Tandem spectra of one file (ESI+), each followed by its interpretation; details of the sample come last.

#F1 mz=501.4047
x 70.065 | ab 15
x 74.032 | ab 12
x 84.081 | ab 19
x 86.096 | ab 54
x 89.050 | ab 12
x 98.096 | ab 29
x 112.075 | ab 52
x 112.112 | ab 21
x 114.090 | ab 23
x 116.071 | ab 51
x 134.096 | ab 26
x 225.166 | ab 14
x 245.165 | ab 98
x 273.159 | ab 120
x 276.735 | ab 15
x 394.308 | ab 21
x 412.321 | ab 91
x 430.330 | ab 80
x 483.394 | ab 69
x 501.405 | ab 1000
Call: Peaks explained: 430.330 C27H44NO3+, 412.321 C27H42NO2+, 273.159 C16H21N2O2+, 245.165 C15H21N2O+. The ion is C31H53N2O3+. tR 4.0 min.

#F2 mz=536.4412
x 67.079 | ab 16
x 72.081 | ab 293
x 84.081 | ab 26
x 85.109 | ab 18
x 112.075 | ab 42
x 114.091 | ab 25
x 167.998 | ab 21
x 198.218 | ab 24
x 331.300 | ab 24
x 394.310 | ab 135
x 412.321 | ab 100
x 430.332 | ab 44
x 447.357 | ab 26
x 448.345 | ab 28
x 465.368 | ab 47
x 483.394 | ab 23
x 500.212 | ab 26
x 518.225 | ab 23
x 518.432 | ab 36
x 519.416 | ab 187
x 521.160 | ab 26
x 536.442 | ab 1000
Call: Assigned ions: 519.416 C31H55N2O4+, 518.432 C31H56N3O3+, 465.368 C27H49N2O4+, 112.075 C6H10NO+, 84.081 C5H10N+, 72.081 C4H10N+. C31H58N3O4+; most likely C31H57N3O4 as [M+H]+. No structure assigned. tR 3.8 min.

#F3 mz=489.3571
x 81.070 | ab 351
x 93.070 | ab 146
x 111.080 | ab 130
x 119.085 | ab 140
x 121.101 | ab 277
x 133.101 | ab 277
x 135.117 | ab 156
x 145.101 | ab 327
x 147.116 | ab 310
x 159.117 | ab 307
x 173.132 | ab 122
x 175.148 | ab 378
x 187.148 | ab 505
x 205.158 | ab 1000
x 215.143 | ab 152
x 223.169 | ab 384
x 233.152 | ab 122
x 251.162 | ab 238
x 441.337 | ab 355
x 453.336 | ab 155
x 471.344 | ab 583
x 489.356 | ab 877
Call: Assigned ions: 441.337 C29H45O3+, 223.169 C14H23O2+, 205.158 C14H21O+, 187.148 C14H19+, 175.148 C13H19+, 81.070 C6H9+. The ion is C30H49O5+. tR 3.7 min.

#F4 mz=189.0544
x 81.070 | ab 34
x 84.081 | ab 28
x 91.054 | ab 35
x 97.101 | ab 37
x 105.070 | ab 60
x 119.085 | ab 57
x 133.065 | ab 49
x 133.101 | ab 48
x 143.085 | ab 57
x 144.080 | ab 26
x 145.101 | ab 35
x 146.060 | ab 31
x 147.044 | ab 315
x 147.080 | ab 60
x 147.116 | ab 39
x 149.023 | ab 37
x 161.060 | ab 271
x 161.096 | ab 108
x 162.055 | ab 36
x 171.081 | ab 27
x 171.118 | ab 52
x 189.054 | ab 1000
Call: Assigned ions: 161.060 C10H9O2+, 147.044 C9H7O2+, 133.065 C9H9O+, 105.070 C8H9+. The ion is C11H9O3+. tR 3.3 min.

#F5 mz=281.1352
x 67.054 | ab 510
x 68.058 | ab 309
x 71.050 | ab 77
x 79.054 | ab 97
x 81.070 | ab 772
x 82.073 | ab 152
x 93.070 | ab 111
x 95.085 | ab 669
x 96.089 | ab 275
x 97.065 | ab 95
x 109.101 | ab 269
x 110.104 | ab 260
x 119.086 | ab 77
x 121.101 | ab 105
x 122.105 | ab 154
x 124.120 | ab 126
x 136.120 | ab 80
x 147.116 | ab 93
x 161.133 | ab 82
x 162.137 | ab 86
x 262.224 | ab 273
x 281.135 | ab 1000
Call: The ion is C13H22NaO5+. Another ion of the same compound would help confirm this. tR 4.4 min.

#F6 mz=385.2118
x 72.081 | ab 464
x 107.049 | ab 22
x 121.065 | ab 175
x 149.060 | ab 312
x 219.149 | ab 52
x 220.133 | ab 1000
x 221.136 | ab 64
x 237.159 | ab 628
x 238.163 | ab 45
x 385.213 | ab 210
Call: Assigned ions: 237.159 C13H21N2O2+, 220.133 C13H18NO2+, 149.060 C9H9O2+, 72.081 C4H10N+. The ion is C22H29N2O4+. tR 3.5 min.

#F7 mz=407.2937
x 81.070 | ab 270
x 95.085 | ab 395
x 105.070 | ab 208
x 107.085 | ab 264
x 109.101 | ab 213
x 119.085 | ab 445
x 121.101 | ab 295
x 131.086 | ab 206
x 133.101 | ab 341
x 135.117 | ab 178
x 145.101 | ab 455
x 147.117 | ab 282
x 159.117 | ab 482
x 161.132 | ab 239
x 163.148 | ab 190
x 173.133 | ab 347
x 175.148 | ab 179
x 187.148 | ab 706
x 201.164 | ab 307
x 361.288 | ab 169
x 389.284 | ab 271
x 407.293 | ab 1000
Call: Tentative composition C28H39O2+. Another ion of the same compound would help confirm this. tR 4.7 min.

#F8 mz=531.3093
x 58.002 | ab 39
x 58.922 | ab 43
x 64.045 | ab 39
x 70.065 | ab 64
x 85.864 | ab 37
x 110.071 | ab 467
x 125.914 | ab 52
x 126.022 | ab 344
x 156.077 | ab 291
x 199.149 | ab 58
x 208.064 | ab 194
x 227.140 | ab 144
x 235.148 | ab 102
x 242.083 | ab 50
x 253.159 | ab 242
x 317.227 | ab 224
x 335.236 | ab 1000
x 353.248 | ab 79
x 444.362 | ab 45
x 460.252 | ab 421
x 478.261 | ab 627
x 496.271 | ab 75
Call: Fragment formulas: 478.261 C26H40NO5S+, 460.252 C26H38NO4S+, 353.248 C24H33O2+, 317.227 C24H29+, 208.064 C7H14NO4S+, 126.022 C2H8NO3S+. C26H47N2O7S+; most likely C26H43NO7S as [M+NH4]+. No structure assigned. tR 3.5 min.
Chance of each structure for C26H43NO7S [M+NH4]+: 7-oxo-taurodeoxycholate, CC(CCC(=O)NCCS(=O)(=O)O)C1CCC2C3C(=O)CC4CC(O)CCC4(C)C3CC(O)C12C: 0.44; none of these: 0.56

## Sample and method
Sample origin: Mus musculus
MS platform: Q Exactive
Latitude and longitude as deposited: 42.06 N, 87.67 W
Sleep: ad libitum
Extract: methanol-water (1:1)
Material: stool
Method: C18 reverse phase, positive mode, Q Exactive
Time: post stress
Treatment: MV
Strain: C57BL/6N
Project: ONR Primary - Stool
Keywords: sleep, GNPS, ONR, Stool, Metabolomics
MassIVE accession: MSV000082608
